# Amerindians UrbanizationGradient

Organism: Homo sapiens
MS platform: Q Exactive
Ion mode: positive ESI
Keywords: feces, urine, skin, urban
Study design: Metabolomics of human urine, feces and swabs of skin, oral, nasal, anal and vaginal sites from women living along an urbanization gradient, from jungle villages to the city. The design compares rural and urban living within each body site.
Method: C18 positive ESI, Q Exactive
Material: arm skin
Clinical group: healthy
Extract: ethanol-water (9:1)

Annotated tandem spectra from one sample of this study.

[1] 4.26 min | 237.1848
71.050: 39% "C4H7O+"
81.070: 34% "C6H9+"
109.065: 32% "C7H9O+"
109.101: 32% "C8H13+"
127.112: 84% "C8H15O+"
133.101: 48%
145.101: 32%
151.112: 100% "C10H15O+ loss of C5H10O"
155.107: 27% "C9H15O2+ loss of C6H10"
191.143: 29% "C13H19O+ loss of C2H6O"
Annotation: The ion is C15H25O2+.

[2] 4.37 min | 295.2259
81.070: 53% "C6H9+"
93.070: 44% "C7H9+"
95.086: 59% "C7H11+"
107.086: 48% "C8H11+"
121.101: 48%
125.096: 100%
135.117: 40% "C10H15+"
149.133: 39% "C11H17+"
209.117: 79% "C12H17O3+ loss of C6H14"
277.216: 66% "C18H29O2+ loss of H2O"
Annotation: The ion is C18H31O3+.

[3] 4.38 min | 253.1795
69.070: 64% "C5H9+"
81.070: 88% "C6H9+"
93.070: 52% "C7H9+"
95.086: 100% "C7H11+"
107.085: 83% "C8H11+"
109.101: 70% "C8H13+"
121.101: 53%
133.101: 63%
135.117: 57% "C10H15+"
235.170: 59% "C15H23O2+ loss of H2O"
Annotation: Ion C15H25O3+, likely [M+H]+ of C15H24O3; structure open.

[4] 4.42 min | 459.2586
97.101: 27% "C7H13+"
99.044: 25% "C5H7O2+"
107.085: 35% "C8H11+"
109.101: 34% "C8H13+"
125.096: 50%
133.101: 56%
151.112: 39% "C10H15O+"
227.128: 61% "C12H19O4+"
253.143: 100% "C14H21O4+"
441.250: 26% "C23H37O8+ loss of H2O"
Annotation: The ion is C23H39O9+.

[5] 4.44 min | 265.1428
93.070: 14% "C7H9+"
99.044: 21% "C5H7O2+"
101.060: 14% "C5H9O2+"
135.080: 100% "C9H11O+"
147.080: 15% "C10H11O+"
165.091: 17% "C10H13O2+"
187.112: 26% "C13H15O+ loss of C2H6O3"
205.123: 23% "C13H17O2+ loss of C2H4O2"
247.133: 41% "C15H19O3+ loss of H2O"
265.142: 22% "precursor"
Annotation: The ion is C15H21O4+.

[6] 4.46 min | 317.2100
119.086: 10% "C9H11+"
123.080: 11%
123.117: 11% "C9H15+"
149.096: 8% "C10H13O+"
165.091: 8% "C10H13O2+"
183.102: 21% "C10H15O3+"
215.143: 11% "C15H19O+"
253.195: 12% "C19H25+ loss of CH2O2 + H2O"
271.205: 29% "C19H27O+ loss of CH2O2"
317.211: 100% "precursor"
Annotation: Ion C20H29O3+, likely [M+H]+ of C20H28O3; structure open.
Structure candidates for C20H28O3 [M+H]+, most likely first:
- 10% C=CC1(C)C=C2C(=O)CC3C(C)(C(=O)O)CCCC3(C)C2CC1
- 3% C=C1C(=O)C23CCC4C(C)(C(=O)O)CCCC4(C)C2CCC1C3
- 3% CC(C)C1=CCC2C(=CCC3C(C)(C(=O)O)CCCC23C)C1=O
- 84% something else

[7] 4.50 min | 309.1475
107.049: 50% "C7H7O+"
133.065: 60% "C9H9O+"
137.060: 66% "C8H9O2+"
147.044: 21% "C9H7O2+"
161.060: 39% "C10H9O2+"
162.068: 65% "C10H10O2+•"
185.096: 21% "C13H13O+"
235.075: 48% "C16H11O2+ loss of C4H10O"
267.101: 25% "C17H15O3+ loss of C3H6"
309.148: 100% "precursor"
Annotation: The ion is C20H21O3+.

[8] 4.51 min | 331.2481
81.070: 63% "C6H9+"
85.101: 67% "C6H13+"
95.086: 94% "C7H11+"
107.086: 50% "C8H11+"
113.096: 100% "C7H13O+"
121.101: 63%
125.096: 74%
139.112: 45% "C9H15O+"
277.216: 85% "C18H29O2+ loss of 3 H2O"
295.226: 97% "C18H31O3+ loss of 2 H2O"
Annotation: Ion C18H35O5+, likely [M+H]+ of C18H34O5; structure open.

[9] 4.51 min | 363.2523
81.070: 96% "C6H9+"
93.070: 65% "C7H9+"
95.086: 100% "C7H11+"
107.086: 93% "C8H11+"
109.101: 83% "C8H13+"
119.086: 60% "C9H11+"
121.101: 65%
125.096: 64%
135.117: 62% "C10H15+"
363.252: 81% "precursor"
Annotation: The ion is C22H35O4+.

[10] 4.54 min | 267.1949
81.070: 34% "C6H9+"
93.070: 29% "C7H9+"
95.086: 37% "C7H11+"
107.086: 26% "C8H11+"
109.065: 38% "C7H9O+"
109.101: 24% "C8H13+"
121.101: 22%
209.117: 26%
249.185: 100% "C16H25O2+ loss of H2O"
267.195: 88% "precursor"
Annotation: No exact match. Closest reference: FA 18:3;O2 ([M+H-H2O]+ 293.2111), shifted by -26.0157 (-C2H2). Ion formula C16H27O3+. The link is tentative.

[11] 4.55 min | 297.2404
57.070: 86% "C4H9+"
67.055: 56% "C5H7+"
81.070: 88% "C6H9+"
83.086: 58% "C6H11+"
95.086: 100% "C7H11+"
109.101: 63% "C8H13+"
127.112: 59% "C8H15O+"
135.117: 57% "C10H15+"
279.195: 57%
279.231: 61% "C18H31O2+ loss of H2O"
Annotation: The ion is C18H33O3+.

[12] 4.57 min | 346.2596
81.070: 21% "C6H9+"
95.086: 27% "C7H11+"
107.086: 20% "C8H11+"
109.101: 22% "C8H13+"
125.096: 23%
139.112: 20% "C9H15O+"
163.112: 19% "C11H15O+"
275.201: 17% "C18H27O2+ loss of H9NO3"
293.211: 100% "C18H29O3+ loss of 2 H2O + NH3"
311.221: 55% "C18H31O4+ loss of H2O + NH3"
Annotation: Ion C18H36NO5+, likely [M+NH4]+ of C18H32O5; structure open.

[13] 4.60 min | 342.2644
81.070: 80% "C6H9+"
93.070: 76% "C7H9+"
95.086: 100% "C7H11+"
99.081: 60% "C6H11O+"
107.086: 69% "C8H11+"
109.101: 76% "C8H13+"
125.096: 68%
135.081: 57% "C9H11O+"
207.138: 69%
307.190: 71%
Annotation: Ion C19H36NO4+, likely [M+NH4]+ of C19H32O4; structure open.

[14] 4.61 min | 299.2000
69.070: 11% "C5H9+"
71.086: 13% "C5H11+"
81.070: 14% "C6H9+"
83.086: 16% "C6H11+"
95.086: 15% "C7H11+"
97.101: 15% "C7H13+"
99.080: 13% "C6H11O+"
109.101: 14% "C8H13+"
145.101: 57% "C11H13+"
299.199: 100% "precursor"
Annotation: The ion is C20H27O2+.

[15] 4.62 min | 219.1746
56.965: 3%
57.070: 4%
83.049: 29% "C5H7O+"
93.070: 7% "C7H9+"
121.101: 100%
166.093: 8%
175.099: 17%
184.104: 7%
219.174: 8% "precursor"
Annotation: The ion is C15H23O+. Class: Prenol lipids.
Structure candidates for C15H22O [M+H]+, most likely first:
- 46% Turmerone, CC(C)=CC(=O)CC(C)C1=CCC(C)=CC1
- 54% something else

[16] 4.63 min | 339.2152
81.070: 29% "C6H9+"
83.086: 16% "C6H11+"
93.070: 20% "C7H9+"
95.086: 27% "C7H11+"
99.080: 18%
107.085: 17% "C8H11+"
109.101: 20% "C8H13+"
123.080: 16%
151.112: 16% "C10H15O+"
339.215: 100% "precursor"
Annotation: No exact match. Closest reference: FA 18:3;O2 ([M+H-H2O]+ 293.2111), shifted by +46.0055 (+CH2O2). Ion formula C19H31O5+. The link is tentative.

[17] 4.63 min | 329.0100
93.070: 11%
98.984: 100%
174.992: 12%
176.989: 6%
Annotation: No annotation.

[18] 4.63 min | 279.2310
69.070: 81% "C5H9+"
81.070: 79% "C6H9+"
93.070: 56% "C7H9+"
95.086: 100% "C7H11+"
107.086: 60% "C8H11+"
109.101: 51% "C8H13+"
121.101: 85%
135.117: 48% "C10H15+"
149.023: 86%
237.149: 97%
Annotation: The ion is C18H31O2+.
Structure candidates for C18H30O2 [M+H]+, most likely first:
- 16% CC(=O)CCC=C(C)CCC(=O)C1(C)CCC1C(C)C
- 84% something else

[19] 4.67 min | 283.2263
67.055: 57% "C5H7+"
69.070: 61% "C5H9+"
71.086: 96% "C5H11+"
81.070: 90% "C6H9+"
95.086: 100% "C7H11+"
99.081: 71% "C6H11O+"
109.101: 63% "C8H13+"
121.101: 66%
242.285: 68%
265.216: 87% "C17H29O2+ loss of H2O"
Annotation: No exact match. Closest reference: FA 18:3;O ([M+H]+ 295.2268), shifted by -12.0000 (-C). Formula C17H30O3, [M+H]+. The formula is firmer than the structure.

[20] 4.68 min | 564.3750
97.101: 58% "C7H13+"
107.086: 22% "C8H11+"
125.096: 100%
143.107: 25% "C8H15O2+"
189.112: 67% "C9H17O4+"
227.128: 25% "C12H19O4+"
245.138: 22% "C12H21O5+"
359.243: 32% "C19H35O6+"
369.227: 28%
387.238: 62% "C20H35O7+"
Annotation: Ion C28H54NO10+, likely [M+NH4]+ of C28H50O10; structure open.
